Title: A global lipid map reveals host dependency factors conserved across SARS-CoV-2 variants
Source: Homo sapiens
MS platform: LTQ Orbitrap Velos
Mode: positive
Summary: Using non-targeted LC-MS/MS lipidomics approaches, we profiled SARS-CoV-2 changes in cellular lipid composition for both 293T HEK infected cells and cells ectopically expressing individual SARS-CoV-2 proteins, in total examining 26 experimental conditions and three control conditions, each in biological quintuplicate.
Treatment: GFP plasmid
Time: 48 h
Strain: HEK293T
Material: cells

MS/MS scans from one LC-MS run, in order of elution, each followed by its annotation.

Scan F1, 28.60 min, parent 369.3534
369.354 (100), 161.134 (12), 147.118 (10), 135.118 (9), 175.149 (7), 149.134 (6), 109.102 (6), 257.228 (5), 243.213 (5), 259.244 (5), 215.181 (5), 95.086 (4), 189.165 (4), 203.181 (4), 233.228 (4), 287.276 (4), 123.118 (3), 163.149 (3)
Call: Ion formula C27H45+; adduct and structure open. Class: Steroids and steroid derivatives.
Peak formulas, by exact mass: 369.354 C27H45+ (precursor); 287.276 C21H35+; 259.244 C19H31+; 257.228 C19H29+; 243.213 C18H27+; 233.228 C17H29+; 215.181 C16H23+; 203.181 C15H23+; 189.165 C14H21+; 175.149 C13H19+; 163.149 C12H19+; 161.134 C12H17+; 149.134 C11H17+; 147.118 C11H15+; 135.118 C10H15+; 123.118 C9H15+; 109.102 C8H13+; 95.086 C7H11+

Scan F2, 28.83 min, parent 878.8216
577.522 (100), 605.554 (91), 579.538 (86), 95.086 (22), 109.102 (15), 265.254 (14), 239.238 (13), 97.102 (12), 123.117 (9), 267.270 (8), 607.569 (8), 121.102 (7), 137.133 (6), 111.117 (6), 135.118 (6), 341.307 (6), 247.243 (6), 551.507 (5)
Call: [M+NH4]+ of TG 52:1, C55H104O6 (rule-based lipid annotation).
Peak formulas, by exact mass: 607.569 C39H75O4+; 605.554 C39H73O4+; 579.538 C37H71O4+; 577.522 C37H69O4+; 551.507 C35H67O4+; 341.307 C21H41O3+; 267.270 C18H35O+; 265.254 C18H33O+; 247.243 C18H31+; 239.238 C16H31O+; 137.133 C10H17+; 135.118 C10H15+; 123.117 C9H15+; 121.102 C9H13+; 111.117 C8H15+; 109.102 C8H13+; 97.102 C7H13+; 95.086 C7H11+

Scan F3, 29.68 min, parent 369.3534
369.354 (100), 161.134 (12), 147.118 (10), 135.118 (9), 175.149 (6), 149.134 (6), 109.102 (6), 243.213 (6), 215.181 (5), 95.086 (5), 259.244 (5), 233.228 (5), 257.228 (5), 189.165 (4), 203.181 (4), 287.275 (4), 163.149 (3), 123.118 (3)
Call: Ion formula C27H45+; adduct and structure open. Class: Steroids and steroid derivatives.
Peak formulas, by exact mass: 369.354 C27H45+ (precursor); 287.275 C21H35+; 259.244 C19H31+; 257.228 C19H29+; 243.213 C18H27+; 233.228 C17H29+; 215.181 C16H23+; 203.181 C15H23+; 189.165 C14H21+; 175.149 C13H19+; 163.149 C12H19+; 161.134 C12H17+; 149.134 C11H17+; 147.118 C11H15+; 135.118 C10H15+; 123.118 C9H15+; 109.102 C8H13+; 95.086 C7H11+

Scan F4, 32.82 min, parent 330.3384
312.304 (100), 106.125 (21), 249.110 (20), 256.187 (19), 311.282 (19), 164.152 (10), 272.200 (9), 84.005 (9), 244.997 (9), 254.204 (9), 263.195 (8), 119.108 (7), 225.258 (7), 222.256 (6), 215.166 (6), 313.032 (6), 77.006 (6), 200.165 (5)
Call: Ion formula C20H44NO2+; adduct and structure open.
Possible structures for C20H40O2 [M+NH4]+ (probability): 47% eicosanoate, CCCCCCCCCCCCCCCCCCCC(=O)O; 7% ethyl stearate, CCCCCCCCCCCCCCCCCC(=O)OCC; 4% Octadecyl acetate, CCCCCCCCCCCCCCCCCCOC(C)=O; 42% something else
Peak formulas, by exact mass: 119.108 C6H15O2+
